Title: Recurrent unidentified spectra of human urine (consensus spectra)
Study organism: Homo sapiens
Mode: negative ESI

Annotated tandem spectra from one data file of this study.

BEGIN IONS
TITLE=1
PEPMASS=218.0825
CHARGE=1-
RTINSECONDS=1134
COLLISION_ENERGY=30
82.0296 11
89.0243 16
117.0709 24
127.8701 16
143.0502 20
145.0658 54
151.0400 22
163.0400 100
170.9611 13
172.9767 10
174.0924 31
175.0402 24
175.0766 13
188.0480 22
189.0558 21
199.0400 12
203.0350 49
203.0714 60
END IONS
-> Ion formula C12H12NO3-; adduct and structure open. (p = 0.97).
Peak formulas, by exact mass: 189.0558: C11H9O3- (CH3N lost); 188.0480: C11H8O3-•; 175.0766: C11H11O2- (HNCO lost); 175.0402: C10H7O3- (C2H5N lost); 174.0924: C11H12NO- (CO2 lost); 163.0400: C9H7O3- (C3H5N lost); 151.0400: C8H7O3- (C4H5N lost); 145.0658: C10H9O- (C2H3NO2 lost); 143.0502: C10H7O- (C2H5NO2 lost); 117.0709: C9H9-; 89.0243: C3H5O3-; 82.0296: C4H4NO-

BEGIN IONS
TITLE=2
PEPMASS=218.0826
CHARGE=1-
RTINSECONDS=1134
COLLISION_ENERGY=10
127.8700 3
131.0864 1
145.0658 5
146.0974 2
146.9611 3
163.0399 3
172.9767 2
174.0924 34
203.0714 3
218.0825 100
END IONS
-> Ion formula C12H12NO3-; adduct and structure open. (p = 0.97).
Peak formulas, by exact mass: 218.0825: precursor; 174.0924: C11H12NO- (CO2 lost); 163.0399: C9H7O3- (C3H5N lost); 146.0974: C10H12N- (C2O3 lost); 145.0658: C10H9O- (C2H3NO2 lost); 131.0864: C10H11- (C2HNO3 lost)

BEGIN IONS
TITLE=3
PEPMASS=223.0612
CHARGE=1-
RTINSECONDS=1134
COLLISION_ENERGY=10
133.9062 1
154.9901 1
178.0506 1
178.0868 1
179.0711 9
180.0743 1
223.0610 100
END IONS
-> C11H11O5-; most likely C11H12O5 as [M-H]-. No structure assigned. (p = 0.98).
Peak formulas, by exact mass: 223.0610: precursor; 179.0711: C10H11O3- (CO2 lost)

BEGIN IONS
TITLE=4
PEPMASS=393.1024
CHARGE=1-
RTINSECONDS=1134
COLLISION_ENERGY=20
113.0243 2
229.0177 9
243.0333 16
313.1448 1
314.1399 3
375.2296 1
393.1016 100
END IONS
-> C19H21O7S-; most likely C19H22O7S as [M-H]-. No structure assigned. (p = 0.93).
Peak formulas, by exact mass: 393.1016: precursor; 313.1448: C19H21O4- (SO3 lost); 243.0333: C10H11O5S-; 229.0177: C9H9O5S-; 113.0243: C5H5O3-
Chance of each structure for C19H22O7S [M-H]-: O=C(CCc1ccc(OS(=O)(=O)O)cc1)CC(O)CCc1ccc(O)cc1 (in silico) (0.12); none of these (0.88)

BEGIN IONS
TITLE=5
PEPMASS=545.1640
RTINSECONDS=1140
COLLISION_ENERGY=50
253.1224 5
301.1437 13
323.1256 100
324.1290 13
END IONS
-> No annotation.

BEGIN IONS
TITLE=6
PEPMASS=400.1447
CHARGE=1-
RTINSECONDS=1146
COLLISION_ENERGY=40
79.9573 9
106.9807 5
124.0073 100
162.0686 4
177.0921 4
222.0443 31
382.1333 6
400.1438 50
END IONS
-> C18H26NO7S-; most likely C18H27NO7S as [M-H]-. No structure assigned. (p = 0.95).
Peak formulas, by exact mass: 400.1438: precursor; 382.1333: C18H24NO6S- (H2O lost); 222.0443: C7H12NO5S-; 177.0921: C11H13O2-; 124.0073: C2H6NO3S-; 106.9807: C2H3O3S-

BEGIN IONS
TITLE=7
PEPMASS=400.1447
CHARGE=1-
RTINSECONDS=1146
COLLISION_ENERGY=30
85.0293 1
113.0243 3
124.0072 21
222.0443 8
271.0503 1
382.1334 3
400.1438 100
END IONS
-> C18H26NO7S-; most likely C18H27NO7S as [M-H]-. No structure assigned. (p = 0.94).
Peak formulas, by exact mass: 400.1438: precursor; 382.1334: C18H24NO6S- (H2O lost); 222.0443: C7H12NO5S-; 124.0072: C2H6NO3S-; 113.0243: C5H5O3-; 85.0293: C4H5O2-

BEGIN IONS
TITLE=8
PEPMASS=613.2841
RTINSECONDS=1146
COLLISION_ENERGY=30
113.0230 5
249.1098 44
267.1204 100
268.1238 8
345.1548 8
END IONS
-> Unassigned.

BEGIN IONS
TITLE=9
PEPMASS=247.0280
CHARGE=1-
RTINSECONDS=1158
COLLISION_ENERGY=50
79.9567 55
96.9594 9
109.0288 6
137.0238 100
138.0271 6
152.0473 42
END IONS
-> Ion formula probably C9H11O6S-. (p = 0.68).
Peak formulas, by exact mass: 152.0473: C8H8O3-•; 137.0238: C7H5O3-; 109.0288: C6H5O2-; 96.9594: HO4S-
Chance of each structure for C9H12O6S [M-H]-: (2,6-dimethoxy-4-methylphenyl) hydrogen sulfate, COc1cc(C)cc(OC)c1OS(=O)(=O)O (0.37); (4-ethyl-2-hydroxy-6-methoxyphenyl)oxidanesulfonic acid, CCc1cc(O)c(OS(=O)(=O)O)c(OC)c1 (0.03); none of these (0.60)

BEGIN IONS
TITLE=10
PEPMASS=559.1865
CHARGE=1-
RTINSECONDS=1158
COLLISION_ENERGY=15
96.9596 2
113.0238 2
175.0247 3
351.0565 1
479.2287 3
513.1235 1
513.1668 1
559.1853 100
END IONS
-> C25H35O12S-; most likely C25H36O12S as [M-H]-. No structure assigned. (p = 0.93).
Peak formulas, by exact mass: 559.1853: precursor; 479.2287: C25H35O9- (SO3 lost); 175.0247: C6H7O6-; 113.0238: C5H5O3-; 96.9596: HO4S-

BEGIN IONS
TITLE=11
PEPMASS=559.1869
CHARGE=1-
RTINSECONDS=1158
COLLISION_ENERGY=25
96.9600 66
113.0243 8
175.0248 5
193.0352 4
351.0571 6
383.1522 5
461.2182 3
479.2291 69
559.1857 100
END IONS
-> C25H35O12S-; most likely C25H36O12S as [M-H]-. No structure assigned. (p = 0.96).
Peak formulas, by exact mass: 559.1857: precursor; 479.2291: C25H35O9- (SO3 lost); 461.2182: C25H33O8- (H2O4S lost); 383.1522: C19H27O6S-; 193.0352: C6H9O7-; 175.0248: C6H7O6-; 113.0243: C5H5O3-; 96.9600: HO4S-

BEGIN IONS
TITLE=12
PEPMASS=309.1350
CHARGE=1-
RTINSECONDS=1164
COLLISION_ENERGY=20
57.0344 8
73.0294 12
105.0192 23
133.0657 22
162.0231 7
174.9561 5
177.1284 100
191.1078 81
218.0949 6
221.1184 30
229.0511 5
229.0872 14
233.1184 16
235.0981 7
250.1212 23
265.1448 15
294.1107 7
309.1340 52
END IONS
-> Ion formula C16H21O6-; adduct and structure open. (p = 1.00).
Peak formulas, by exact mass: 309.1340: precursor; 265.1448: C15H21O4- (CO2 lost); 250.1212: C14H18O4-•; 235.0981: C13H15O4- (C3H6O2 lost); 233.1184: C14H17O3- (C2H4O3 lost); 229.0872: C14H13O3- (C2H8O3 lost); 229.0511: C13H9O4- (C3H12O2 lost); 221.1184: C13H17O3- (C3H4O3 lost); 191.1078: C12H15O2-; 177.1284: C12H17O-; 133.0657: C9H9O-; 105.0192: C3H5O4-; 73.0294: C3H5O2-; 57.0344: C3H5O-

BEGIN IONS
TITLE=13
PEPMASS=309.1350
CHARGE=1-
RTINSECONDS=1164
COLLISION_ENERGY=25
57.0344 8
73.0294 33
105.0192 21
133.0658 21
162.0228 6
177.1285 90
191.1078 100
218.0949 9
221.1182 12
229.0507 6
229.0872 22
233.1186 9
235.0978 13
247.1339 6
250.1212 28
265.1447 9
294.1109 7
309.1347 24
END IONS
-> Ion formula C16H21O6-; adduct and structure open. (p = 1.00).
Peak formulas, by exact mass: 309.1347: precursor; 265.1447: C15H21O4- (CO2 lost); 250.1212: C14H18O4-•; 247.1339: C15H19O3- (CH2O3 lost); 235.0978: C13H15O4- (C3H6O2 lost); 233.1186: C14H17O3- (C2H4O3 lost); 229.0872: C14H13O3- (C2H8O3 lost); 229.0507: C13H9O4- (C3H12O2 lost); 221.1182: C13H17O3- (C3H4O3 lost); 191.1078: C12H15O2-; 177.1285: C12H17O-; 133.0658: C9H9O-; 105.0192: C3H5O4-; 73.0294: C3H5O2-; 57.0344: C3H5O-

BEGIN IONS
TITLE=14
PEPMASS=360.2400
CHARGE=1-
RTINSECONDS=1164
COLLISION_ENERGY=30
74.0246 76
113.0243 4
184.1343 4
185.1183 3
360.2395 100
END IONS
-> C18H34NO6-; most likely C18H35NO6 as [M-H]-. No structure assigned. (p = 0.97).
Peak formulas, by exact mass: 360.2395: precursor; 185.1183: C10H17O3-; 184.1343: C10H18NO2-; 113.0243: C5H5O3-; 74.0246: C2H4NO2-
Chance of each structure for C18H35NO6 [M-H]-: O=C(O)CNC(=O)CCCCCCCC(O)C(O)CCCCCCO (in silico) (0.15); none of these (0.85)

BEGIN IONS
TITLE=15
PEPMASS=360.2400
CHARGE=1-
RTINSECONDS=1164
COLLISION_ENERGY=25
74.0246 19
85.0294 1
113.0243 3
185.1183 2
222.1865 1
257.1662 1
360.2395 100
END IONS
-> C18H34NO6-; most likely C18H35NO6 as [M-H]-. No structure assigned. (p = 0.96).
Peak formulas, by exact mass: 360.2395: precursor; 222.1865: C14H24NO-; 185.1183: C10H17O3-; 113.0243: C5H5O3-; 85.0294: C4H5O2-; 74.0246: C2H4NO2-
Chance of each structure for C18H35NO6 [M-H]-: O=C(O)CNC(=O)CCCCCCCC(O)C(O)CCCCCCO (in silico) (0.15); none of these (0.85)

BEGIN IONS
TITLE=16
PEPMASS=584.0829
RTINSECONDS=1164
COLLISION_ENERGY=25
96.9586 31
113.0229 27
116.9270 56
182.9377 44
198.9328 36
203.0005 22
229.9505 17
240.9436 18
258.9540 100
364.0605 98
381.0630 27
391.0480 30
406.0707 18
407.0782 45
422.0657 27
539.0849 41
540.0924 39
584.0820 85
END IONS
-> No confident match or formula.

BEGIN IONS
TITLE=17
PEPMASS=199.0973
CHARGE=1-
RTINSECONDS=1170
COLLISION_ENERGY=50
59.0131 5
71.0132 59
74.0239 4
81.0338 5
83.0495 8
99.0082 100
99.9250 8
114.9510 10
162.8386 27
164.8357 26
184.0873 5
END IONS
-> Ion formula C10H15O4-; adduct and structure open. (p = 0.92).
Peak formulas, by exact mass: 99.0082: C4H3O3-; 83.0495: C5H7O-; 81.0338: C5H5O-; 71.0132: C3H3O2-; 59.0131: C2H3O2-

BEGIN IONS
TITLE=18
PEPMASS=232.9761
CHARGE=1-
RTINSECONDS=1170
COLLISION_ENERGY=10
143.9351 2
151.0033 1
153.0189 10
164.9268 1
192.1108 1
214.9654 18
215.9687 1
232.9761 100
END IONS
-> C7H5O7S-; most likely C7H6O7S as [M-H]-. No structure assigned. (p = 0.94).
Peak formulas, by exact mass: 232.9761: precursor; 153.0189: C7H5O4- (SO3 lost)
Chance of each structure for C7H6O7S [M-H]-: 2,4-dihydroxy-5-sulfobenzoic acid, O=C(O)c1cc(S(=O)(=O)O)c(O)cc1O (0.10); 2,5-dihydroxy-3-sulfobenzoic acid, O=C(O)c1cc(O)cc(S(=O)(=O)O)c1O (0.08); 2,4-dihydroxy-3-sulfobenzoic acid, O=C(O)c1ccc(O)c(S(=O)(=O)O)c1O (0.05); 2,3-dihydroxy-4-sulfobenzoic acid, O=C(O)c1ccc(S(=O)(=O)O)c(O)c1O (0.03); O=C(O)c1cc(O)c(S(=O)(=O)O)cc1O (in silico) (0.03); none of these (0.71)

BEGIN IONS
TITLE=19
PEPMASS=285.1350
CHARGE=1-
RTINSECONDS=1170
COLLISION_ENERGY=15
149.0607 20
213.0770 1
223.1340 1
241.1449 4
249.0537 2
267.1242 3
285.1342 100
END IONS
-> Ion formula probably C14H21O6-. (p = 0.78).
Peak formulas, by exact mass: 285.1342: precursor; 267.1242: C14H19O5- (H2O lost); 241.1449: C13H21O4- (CO2 lost); 223.1340: C13H19O3- (CH2O3 lost); 213.0770: C10H13O5- (C4H8O lost); 149.0607: C9H9O2-
Chance of each structure for C14H22O6 [M-H]-: 1,4-diethoxybicyclo[2.2.2]octane-2,3-dicarboxylic acid, CCOC12CCC(OCC)(CC1)C(C(=O)O)C2C(=O)O (0.10); none of these (0.90)

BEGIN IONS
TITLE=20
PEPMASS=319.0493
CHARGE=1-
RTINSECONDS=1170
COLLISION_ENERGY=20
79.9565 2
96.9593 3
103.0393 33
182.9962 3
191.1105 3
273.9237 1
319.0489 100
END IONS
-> C12H15O8S-; most likely C12H16O8S as [M-H]-. No structure assigned. (p = 0.93).
Peak formulas, by exact mass: 319.0489: precursor; 182.9962: C4H7O6S-; 103.0393: C4H7O3-; 96.9593: HO4S-
